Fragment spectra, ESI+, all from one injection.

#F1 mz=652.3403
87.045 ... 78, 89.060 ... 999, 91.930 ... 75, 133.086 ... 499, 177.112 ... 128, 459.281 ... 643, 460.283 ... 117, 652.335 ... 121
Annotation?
Likely formula C26H50O17 ([M+NH4]+, ion C26H54NO17+). Eluted at 1.5 min.
Peak assignments: 87.045 C4H7O2+; 89.060 C4H9O2+; 133.086 C6H13O3+; 177.112 C8H17O4+; 459.281 C20H43O11+; 652.335 precursor
Ranked candidates for C26H50O17 [M+NH4]+: O=C(O)C1OC(OCCOCCOCCOCCOCCOCCOCCOCCOCCOCCO)C(O)C(O)C1O (in silico) 0.15; none of these 0.85

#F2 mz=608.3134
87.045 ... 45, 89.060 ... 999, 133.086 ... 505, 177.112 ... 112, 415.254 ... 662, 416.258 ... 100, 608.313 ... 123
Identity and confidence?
Likely formula C24H46O16 ([M+NH4]+, ion C24H50NO16+). Class: Organooxygen compounds. Eluted at 1.5 min.
Peak assignments: 87.045 C4H7O2+; 89.060 C4H9O2+; 133.086 C6H13O3+; 177.112 C8H17O4+; 415.254 C18H39O10+; 608.313 precursor
Ranked candidates for C24H46O16 [M+NH4]+: O=C(O)C1OC(OCCOCCOCCOCCOCCOCCOCCOCCOCCO)C(O)C(O)C1O (in silico) 0.18; none of these 0.82

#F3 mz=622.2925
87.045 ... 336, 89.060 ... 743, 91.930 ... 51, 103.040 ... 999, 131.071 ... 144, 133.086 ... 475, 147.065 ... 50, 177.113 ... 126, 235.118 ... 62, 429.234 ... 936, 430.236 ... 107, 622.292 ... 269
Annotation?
Likely formula C24H44O17 ([M+NH4]+, ion C24H48NO17+). Class: Organooxygen compounds. Eluted at 1.5 min.
Peak assignments: 87.045 C4H7O2+; 89.060 C4H9O2+; 103.040 C4H7O3+; 131.071 C6H11O3+; 133.086 C6H13O3+; 147.065 C6H11O4+; 177.113 C8H17O4+; 235.118 C10H19O6+; 429.234 C18H37O11+; 622.292 precursor
Ranked candidates for C24H44O17 [M+NH4]+: O=C(COCCOCCOCCOCCOCCOCCOCCOCCO)OC1OC(C(=O)O)C(O)C(O)C1O (in silico) 0.14; none of these 0.86

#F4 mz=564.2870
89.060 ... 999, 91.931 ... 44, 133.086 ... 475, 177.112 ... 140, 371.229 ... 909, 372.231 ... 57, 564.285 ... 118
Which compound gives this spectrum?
Likely formula C22H42O15 ([M+NH4]+, ion C22H46NO15+). Class: Organooxygen compounds. Eluted at 1.6 min.
Peak assignments: 89.060 C4H9O2+; 133.086 C6H13O3+; 177.112 C8H17O4+; 371.229 C16H35O9+; 564.285 precursor
Ranked candidates for C22H42O15 [M+NH4]+: O=C(O)C1OC(OCCOCCOCCOCCOCCOCCOCCOCCO)C(O)C(O)C1O (in silico) 0.16; none of these 0.84

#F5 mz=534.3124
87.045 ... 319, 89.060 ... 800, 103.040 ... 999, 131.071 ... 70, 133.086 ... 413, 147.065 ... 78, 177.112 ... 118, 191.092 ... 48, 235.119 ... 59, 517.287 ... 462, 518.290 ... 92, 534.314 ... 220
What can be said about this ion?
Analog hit: dodecaethylene glycol | OCCOCCOCCOCCOCCOCCOCCOCCOCCOCCOCCOCCO | [M+NH4]+ | delta -30.0470 | -C2H6. That gives C22H44O13 ([M+NH4]+). The scaffold is a hypothesis. Eluted at 1.6 min.
Peak assignments: 87.045 C4H7O2+; 89.060 C4H9O2+; 103.040 C4H7O3+; 131.071 C6H11O3+; 133.086 C6H13O3+; 147.065 C6H11O4+; 177.112 C8H17O4+; 191.092 C8H15O5+; 235.119 C10H19O6+; 517.287 C22H45O13+ loss of NH3; 534.314 precursor

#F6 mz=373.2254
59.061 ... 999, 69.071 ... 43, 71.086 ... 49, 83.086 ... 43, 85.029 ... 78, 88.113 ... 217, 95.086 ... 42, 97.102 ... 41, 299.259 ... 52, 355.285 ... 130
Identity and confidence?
Ion formula C18H34N2O4P+; adduct and structure open. This ion alone may not settle the call. Eluted at 3.0 min.
Peak assignments: 59.061 C2H7N2+; 69.071 C5H9+; 71.086 C5H11+; 83.086 C6H11+; 88.113 C5H14N+; 95.086 C7H11+; 97.102 C7H13+

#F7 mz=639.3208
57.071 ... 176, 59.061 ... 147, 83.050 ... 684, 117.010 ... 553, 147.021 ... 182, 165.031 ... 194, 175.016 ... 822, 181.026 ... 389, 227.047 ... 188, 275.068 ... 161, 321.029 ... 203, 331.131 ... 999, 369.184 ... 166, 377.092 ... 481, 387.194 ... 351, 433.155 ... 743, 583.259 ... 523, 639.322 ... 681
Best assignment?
Precursor ion composition C35H40FN8O3+; no structure assigned. Eluted at 4.8 min.
Peak assignments: 57.071 C4H9+; 59.061 C2H7N2+; 83.050 C5H7O+; 117.010 C3H2FN2O2+; 583.259 C31H32FN8O3+ loss of C4H8; 639.322 precursor

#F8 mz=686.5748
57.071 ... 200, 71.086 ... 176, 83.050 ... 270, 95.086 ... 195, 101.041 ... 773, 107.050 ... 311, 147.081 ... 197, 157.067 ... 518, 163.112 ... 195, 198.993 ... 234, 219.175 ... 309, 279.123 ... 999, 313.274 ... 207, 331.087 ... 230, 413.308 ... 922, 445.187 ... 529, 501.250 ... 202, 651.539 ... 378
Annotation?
Precursor ion composition C43H76NO5+; no structure assigned. Eluted at 5.3 min.
Peak assignments: 57.071 C4H9+; 71.086 C5H11+; 83.050 C5H7O+; 95.086 C7H11+; 107.050 C7H7O+; 147.081 C10H11O+; 157.067 C11H9O+; 163.112 C11H15O+; 219.175 C15H23O+; 279.123 C15H19O5+; 313.274 C19H37O3+; 413.308 C27H41O3+; 651.539 C43H71O4+ loss of H2O + NH3

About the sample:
Sample origin: Homo sapiens
MS platform: Q-Exactive
Preparation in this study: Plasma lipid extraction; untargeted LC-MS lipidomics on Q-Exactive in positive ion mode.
Material: plasma
Method: positive mode LC-MS, Q-Exactive
Clinical group: normal control
Project: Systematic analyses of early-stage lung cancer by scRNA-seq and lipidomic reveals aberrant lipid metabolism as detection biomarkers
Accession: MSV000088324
